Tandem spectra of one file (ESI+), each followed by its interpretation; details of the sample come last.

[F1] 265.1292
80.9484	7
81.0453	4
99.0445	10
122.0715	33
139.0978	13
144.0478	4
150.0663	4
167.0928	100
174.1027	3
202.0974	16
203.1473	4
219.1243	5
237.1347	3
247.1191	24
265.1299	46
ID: Ion C12H17N4O3+, likely [M+H]+ of C12H16N4O3; structure open. (p = 0.75). Elutes at 53 s.
Peaks:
- 99.0445 = C5H7O2+
- 122.0715 = C6H8N3+
- 139.0978 = C6H11N4+
- 167.0928 = C7H11N4O+ loss of C5H6O2
- 202.0974 = C11H12N3O+ loss of CH5NO2
- 219.1243 = C11H15N4O+ loss of CH2O2
- 247.1191 = C12H15N4O2+ loss of H2O
- 265.1299 = precursor

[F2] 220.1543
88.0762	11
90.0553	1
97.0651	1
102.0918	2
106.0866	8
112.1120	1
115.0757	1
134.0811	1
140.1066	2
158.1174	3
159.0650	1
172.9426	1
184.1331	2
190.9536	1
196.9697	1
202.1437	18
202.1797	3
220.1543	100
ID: Ion C10H22NO4+, likely [M+H]+ of C10H21NO4; structure open. (p = 0.95). Elutes at 54 s.
Structure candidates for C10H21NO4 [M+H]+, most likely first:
- 6-[bis(2-hydroxyethyl)amino]hexanoic acid, O=C(O)CCCCCN(CCO)CCO: 50%
- other: 50%
Peaks:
- 88.0762 = C4H10NO+
- 97.0651 = C6H9O+
- 102.0918 = C5H12NO+
- 106.0866 = C4H12NO2+
- 115.0757 = C6H11O2+
- 140.1066 = C8H14NO+ loss of C2H8O3
- 158.1174 = C8H16NO2+ loss of C2H6O2
- 184.1331 = C10H18NO2+ loss of 2 H2O
- 202.1437 = C10H20NO3+ loss of H2O
- 220.1543 = precursor

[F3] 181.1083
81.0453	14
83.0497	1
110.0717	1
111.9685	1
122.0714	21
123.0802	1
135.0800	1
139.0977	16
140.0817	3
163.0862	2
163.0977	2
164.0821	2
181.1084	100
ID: Composition C8H13N4O+; not identified further. Likely class: Diazines. (p = 1.00). Elutes at 55 s.
Peaks:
- 81.0453 = C4H5N2+
- 110.0717 = C5H8N3+ loss of C3H5NO
- 122.0714 = C6H8N3+ loss of C2H5NO
- 139.0977 = C6H11N4+ loss of C2H2O
- 140.0817 = C6H10N3O+ loss of C2H3N
- 163.0977 = C8H11N4+ loss of H2O
- 164.0821 = C8H10N3O+ loss of NH3
- 181.1084 = precursor

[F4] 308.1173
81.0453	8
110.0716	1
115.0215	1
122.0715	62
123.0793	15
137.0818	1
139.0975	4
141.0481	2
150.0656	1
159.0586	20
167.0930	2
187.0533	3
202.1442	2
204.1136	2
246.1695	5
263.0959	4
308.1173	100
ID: Composition C13H18N5O2S+; not identified further. (p = 0.91). Elutes at 58 s.
Peaks:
- 81.0453 = C4H5N2+
- 122.0715 = C6H8N3+
- 139.0975 = C6H11N4+
- 159.0586 = C6H11N2OS+
- 187.0533 = C7H11N2O2S+
- 263.0959 = C12H15N4OS+ loss of CH3NO
- 308.1173 = precursor

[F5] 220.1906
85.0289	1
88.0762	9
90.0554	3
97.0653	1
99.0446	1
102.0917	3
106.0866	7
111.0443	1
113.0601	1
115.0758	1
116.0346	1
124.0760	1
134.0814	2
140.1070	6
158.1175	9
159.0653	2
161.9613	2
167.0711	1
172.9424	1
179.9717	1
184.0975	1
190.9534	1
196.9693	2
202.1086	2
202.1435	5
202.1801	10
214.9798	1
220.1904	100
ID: Ion C11H26NO3+, likely [M+H]+ of C11H25NO3; structure open. (p = 0.80). Elutes at 58 s.
Peaks:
- 85.0289 = C4H5O2+
- 88.0762 = C4H10NO+
- 90.0554 = C3H8NO2+
- 97.0653 = C6H9O+
- 99.0446 = C5H7O2+
- 102.0917 = C5H12NO+
- 106.0866 = C4H12NO2+
- 113.0601 = C6H9O2+
- 115.0758 = C6H11O2+
- 134.0814 = C5H12NO3+ loss of C6H14
- 140.1070 = C8H14NO+ loss of C3H12O2
- 158.1175 = C8H16NO2+ loss of C3H10O
- 202.1801 = C11H24NO2+ loss of H2O
- 220.1904 = precursor

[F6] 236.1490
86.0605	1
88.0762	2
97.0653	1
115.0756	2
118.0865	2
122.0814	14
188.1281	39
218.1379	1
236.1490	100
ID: Composition C10H22NO5+; not identified further. (p = 1.00). Elutes at 59 s.
Peaks:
- 88.0762 = C4H10NO+
- 115.0756 = C6H11O2+
- 118.0865 = C5H12NO2+
- 122.0814 = C4H12NO3+
- 188.1281 = C9H18NO3+ loss of CH4O2
- 236.1490 = precursor

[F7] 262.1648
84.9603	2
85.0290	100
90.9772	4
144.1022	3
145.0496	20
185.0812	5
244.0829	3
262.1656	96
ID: Level 3: CAR 5:0;O | C12H23NO5 | [M+H]+. Elutes at 61 s.
Peaks:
- 85.0290 = C4H5O2+
- 145.0496 = C6H9O4+
- 185.0812 = C9H13O4+ loss of C3H11NO
- 262.1656 = precursor

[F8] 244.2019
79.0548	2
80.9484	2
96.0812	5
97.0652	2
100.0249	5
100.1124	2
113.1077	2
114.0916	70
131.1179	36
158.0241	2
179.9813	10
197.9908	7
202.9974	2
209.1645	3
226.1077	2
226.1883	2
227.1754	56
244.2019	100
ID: Composition C12H26N3O2+; not identified further. (p = 1.00). Elutes at 67 s.
Peaks:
- 96.0812 = C6H10N+
- 114.0916 = C6H12NO+
- 131.1179 = C6H15N2O+
- 209.1645 = C12H21N2O+ loss of H2O + NH3
- 227.1754 = C12H23N2O2+ loss of NH3
- 244.2019 = precursor

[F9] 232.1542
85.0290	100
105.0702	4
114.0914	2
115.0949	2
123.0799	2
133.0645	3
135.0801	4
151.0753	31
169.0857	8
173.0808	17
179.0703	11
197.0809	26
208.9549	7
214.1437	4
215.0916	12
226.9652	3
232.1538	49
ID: [M+H]+ of CAR 4:0, C11H21NO4 (rule-based lipid annotation). Elutes at 79 s.
Peaks:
- 85.0290 = C4H5O2+
- 151.0753 = C9H11O2+ loss of C2H11NO2
- 169.0857 = C9H13O3+ loss of C2H9NO
- 173.0808 = C8H13O4+ loss of C3H9N
- 214.1437 = C11H20NO3+ loss of H2O
- 232.1538 = precursor

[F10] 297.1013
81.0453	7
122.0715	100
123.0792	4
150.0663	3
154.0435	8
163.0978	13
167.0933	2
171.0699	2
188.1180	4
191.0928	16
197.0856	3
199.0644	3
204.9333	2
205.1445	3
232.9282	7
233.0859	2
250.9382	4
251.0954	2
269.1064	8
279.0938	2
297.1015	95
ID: Ion C12H17N4O3S+, likely [M+H]+ of C12H16N4O3S; structure open. (p = 0.73). Elutes at 86 s.
Peaks:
- 81.0453 = C4H5N2+
- 122.0715 = C6H8N3+
- 154.0435 = C6H8N3S+
- 163.0978 = C8H11N4+
- 191.0928 = C9H11N4O+
- 297.1015 = precursor

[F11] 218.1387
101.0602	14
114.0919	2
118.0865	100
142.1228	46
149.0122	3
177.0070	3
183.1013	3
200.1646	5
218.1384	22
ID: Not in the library, but it fragments like 2-Amino-4-ethoxy-3-hydroxybutanoic acid (CCOCC(O)C(N)C(=O)O) offset by +54.0470 = +C4H6. (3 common, 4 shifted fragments) Likely C10H19NO4, observed as [M+H]+. The formula is firmer than the structure. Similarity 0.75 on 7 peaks. Elutes at 91 s.
Peaks:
- 101.0602 = C5H9O2+
- 114.0919 = C6H12NO+
- 118.0865 = C5H12NO2+
- 142.1228 = C8H16NO+ loss of C2H4O3
- 183.1013 = C10H15O3+ loss of H2O + NH3
- 218.1384 = precursor

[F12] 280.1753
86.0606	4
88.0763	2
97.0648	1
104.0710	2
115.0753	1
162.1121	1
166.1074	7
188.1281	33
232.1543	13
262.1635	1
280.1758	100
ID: Ion C12H26NO6+, likely [M+H]+ of C12H25NO6; structure open. (p = 0.82). Elutes at 96 s.
Peaks:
- 86.0606 = C4H8NO+
- 88.0763 = C4H10NO+
- 104.0710 = C4H10NO2+
- 166.1074 = C6H16NO4+
- 188.1281 = C9H18NO3+ loss of C3H8O3
- 232.1543 = C11H22NO4+ loss of CH4O2
- 280.1758 = precursor

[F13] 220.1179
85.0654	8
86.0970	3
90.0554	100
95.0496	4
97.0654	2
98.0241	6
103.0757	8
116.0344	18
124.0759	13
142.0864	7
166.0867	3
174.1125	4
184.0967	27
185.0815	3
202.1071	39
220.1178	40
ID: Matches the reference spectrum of pantothenic acid. Formula C9H17NO5, ion [M+H]+, structure CC(C)(CO)C(O)C(=O)NCCC(=O)O. Compound class: Organic oxygen compounds > Organooxygen compounds. Elutes at 102 s.
Peaks:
- 85.0654 = C5H9O+
- 86.0970 = C5H12N+
- 90.0554 = C3H8NO2+
- 95.0496 = C6H7O+
- 98.0241 = C4H4NO2+
- 103.0757 = C5H11O2+ from *C(O)C(C)(C)CO
- 116.0344 = C4H6NO3+ from *C(=O)NCCC(=O)O
- 124.0759 = C7H10NO+ loss of C2H8O4
- 142.0864 = C7H12NO2+ loss of C2H6O3
- 166.0867 = C9H12NO2+ loss of 3 H2O
- 174.1125 = C8H16NO3+ loss of CH2O2
- 184.0967 = C9H14NO3+ loss of 2 H2O
- 202.1071 = C9H16NO4+ loss of H2O
- 220.1178 = precursor

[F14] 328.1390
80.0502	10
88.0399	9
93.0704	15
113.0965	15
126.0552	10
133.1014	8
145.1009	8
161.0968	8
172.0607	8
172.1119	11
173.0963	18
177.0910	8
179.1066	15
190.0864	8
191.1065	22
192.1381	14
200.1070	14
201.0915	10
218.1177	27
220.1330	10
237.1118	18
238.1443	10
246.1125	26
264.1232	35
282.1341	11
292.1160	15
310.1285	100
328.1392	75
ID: Ion C15H22NO7+, likely [M+H]+ of C15H21NO7; structure open. Likely class: Carboxylic acids and derivatives. (p = 0.97). Elutes at 104 s.
Structure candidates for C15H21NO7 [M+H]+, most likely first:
- CC(=CC1OC(=O)C(C)C1O)C1CNC(C(=O)O)C1CC(=O)O: 12%
- CC(=CCC(=O)C(C)C(=O)O)C1CNC(C(=O)O)C1CC(=O)O: 5%
- other: 83%
Peaks:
- 80.0502 = C5H6N+
- 88.0399 = C3H6NO2+
- 93.0704 = C7H9+
- 113.0965 = C7H13O+
- 126.0552 = C6H8NO2+
- 133.1014 = C10H13+
- 145.1009 = C11H13+
- 161.0968 = C11H13O+
- 172.0607 = C7H10NO4+
- 172.1119 = C12H14N+
- 173.0963 = C12H13O+
- 177.0910 = C11H13O2+
- 179.1066 = C11H15O2+
- 190.0864 = C11H12NO2+
- 191.1065 = C12H15O2+
- 192.1381 = C12H18NO+
- 200.1070 = C13H14NO+
- 201.0915 = C13H13O2+
- 218.1177 = C13H16NO2+
- 220.1330 = C13H18NO2+
- 237.1118 = C13H17O4+ loss of C2H5NO3
- 238.1443 = C13H20NO3+ loss of C2H2O4
- 246.1125 = C14H16NO3+ loss of CH6O4
- 264.1232 = C14H18NO4+ loss of CH2O2 + H2O
- 282.1341 = C14H20NO5+ loss of CH2O2
- 310.1285 = C15H20NO6+ loss of H2O
- 328.1392 = precursor

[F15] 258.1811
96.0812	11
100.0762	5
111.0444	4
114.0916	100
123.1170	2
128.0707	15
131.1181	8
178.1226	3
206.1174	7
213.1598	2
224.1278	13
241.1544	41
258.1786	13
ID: Ion C12H24N3O3+, likely [M+H]+ of C12H23N3O3; structure open. Likely class: Fatty Acyls. (p = 0.97). Elutes at 122 s.
Structure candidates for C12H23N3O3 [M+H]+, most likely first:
- NC(=O)CCCCCNC(=O)CCCCC(N)=O (in silico): 18%
- other: 82%
Peaks:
- 96.0812 = C6H10N+
- 100.0762 = C5H10NO+
- 111.0444 = C6H7O2+
- 114.0916 = C6H12NO+
- 128.0707 = C6H10NO2+
- 131.1181 = C6H15N2O+

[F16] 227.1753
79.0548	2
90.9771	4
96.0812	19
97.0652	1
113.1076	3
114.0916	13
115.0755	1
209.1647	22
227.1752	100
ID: Composition C12H23N2O2+; not identified further. (p = 0.99). Elutes at 127 s.
Peaks:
- 79.0548 = C6H7+
- 96.0812 = C6H10N+
- 113.1076 = C6H13N2+
- 114.0916 = C6H12NO+
- 209.1647 = C12H21N2O+ loss of H2O
- 227.1752 = precursor

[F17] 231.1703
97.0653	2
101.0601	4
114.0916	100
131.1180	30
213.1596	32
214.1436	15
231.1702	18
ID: Composition C11H23N2O3+; not identified further. (p = 0.96). Elutes at 129 s.
Structure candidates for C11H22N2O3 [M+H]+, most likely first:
- 6-(5-hydroxypentanoylamino)hexanamide, NC(=O)CCCCCNC(=O)CCCCO: 25%
- other: 75%
Peaks:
- 114.0916 = C6H12NO+
- 131.1180 = C6H15N2O+
- 213.1596 = C11H21N2O2+ loss of H2O
- 214.1436 = C11H20NO3+ loss of NH3
- 231.1702 = precursor

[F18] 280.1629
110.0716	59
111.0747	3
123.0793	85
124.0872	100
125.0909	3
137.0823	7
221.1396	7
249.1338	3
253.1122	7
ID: Ion C12H23N3NaO3+, likely [M+Na]+ of C12H23N3O3; structure open. This ion alone may not settle the call. (p = 0.90). Elutes at 131 s.
Peaks:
- 110.0716 = C5H8N3+
- 124.0872 = C6H10N3+

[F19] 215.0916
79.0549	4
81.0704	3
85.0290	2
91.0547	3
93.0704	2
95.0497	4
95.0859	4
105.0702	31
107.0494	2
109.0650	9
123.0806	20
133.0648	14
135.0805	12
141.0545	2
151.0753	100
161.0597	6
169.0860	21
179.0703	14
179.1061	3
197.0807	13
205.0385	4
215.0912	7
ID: Composition C10H15O5+; not identified further. (p = 1.00). Elutes at 136 s.
Peaks:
- 79.0549 = C6H7+
- 95.0859 = C7H11+
- 105.0702 = C8H9+
- 109.0650 = C7H9O+
- 133.0648 = C9H9O+ loss of CH6O4
- 135.0805 = C9H11O+ loss of CH4O4
- 151.0753 = C9H11O2+ loss of CH2O2 + H2O
- 161.0597 = C10H9O2+ loss of 3 H2O
- 169.0860 = C9H13O3+ loss of CH2O2
- 179.0703 = C10H11O3+ loss of 2 H2O
- 197.0807 = C10H13O4+ loss of H2O
- 215.0912 = precursor

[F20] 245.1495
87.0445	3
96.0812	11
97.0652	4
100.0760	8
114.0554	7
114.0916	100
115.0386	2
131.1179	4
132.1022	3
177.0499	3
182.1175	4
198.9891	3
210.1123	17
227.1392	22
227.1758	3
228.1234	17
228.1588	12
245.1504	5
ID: Ion C11H21N2O4+, likely [M+H]+ of C11H20N2O4; structure open. (p = 0.86). Elutes at 137 s.
Peaks:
- 96.0812 = C6H10N+
- 97.0652 = C6H9O+
- 100.0760 = C5H10NO+
- 114.0554 = C5H8NO2+
- 114.0916 = C6H12NO+
- 210.1123 = C11H16NO3+ loss of H2O + NH3
- 227.1392 = C11H19N2O3+ loss of H2O
- 228.1234 = C11H18NO4+ loss of NH3
- 245.1504 = precursor

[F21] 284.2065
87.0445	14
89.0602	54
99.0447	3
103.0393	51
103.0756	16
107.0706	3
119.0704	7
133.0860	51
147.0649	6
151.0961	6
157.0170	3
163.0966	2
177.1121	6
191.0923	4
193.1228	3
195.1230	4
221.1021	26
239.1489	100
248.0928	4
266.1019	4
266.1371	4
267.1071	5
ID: Ion C12H30NO6+, likely [M+NH4]+ of C12H26O6; structure open. (p = 0.90). Elutes at 141 s.
Peaks:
- 87.0445 = C4H7O2+
- 89.0602 = C4H9O2+
- 103.0393 = C4H7O3+
- 103.0756 = C5H11O2+
- 119.0704 = C5H11O3+
- 133.0860 = C6H13O3+
- 147.0649 = C6H11O4+
- 151.0961 = C6H15O4+
- 239.1489 = C10H23O6+ loss of C2H7N

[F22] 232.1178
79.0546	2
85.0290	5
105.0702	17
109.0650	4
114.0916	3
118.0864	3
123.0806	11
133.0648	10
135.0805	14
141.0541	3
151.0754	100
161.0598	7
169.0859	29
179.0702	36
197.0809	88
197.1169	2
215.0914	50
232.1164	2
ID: Composition C10H18NO5+; not identified further. (p = 1.00). Elutes at 142 s.
Peaks:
- 85.0290 = C4H5O2+
- 105.0702 = C8H9+
- 109.0650 = C7H9O+
- 133.0648 = C9H9O+ loss of CH9NO4
- 135.0805 = C9H11O+ loss of CH7NO4
- 151.0754 = C9H11O2+ loss of CH7NO3
- 161.0598 = C10H9O2+ loss of H9NO3
- 169.0859 = C9H13O3+ loss of CH5NO2
- 179.0702 = C10H11O3+ loss of 2 H2O + NH3
- 197.0809 = C10H13O4+ loss of H2O + NH3
- 215.0914 = C10H15O5+ loss of NH3
- 232.1164 = precursor

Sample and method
Source given for the study: environmental samples
Mass spectrometer: Q Exactive
This injection: method: positive mode
Data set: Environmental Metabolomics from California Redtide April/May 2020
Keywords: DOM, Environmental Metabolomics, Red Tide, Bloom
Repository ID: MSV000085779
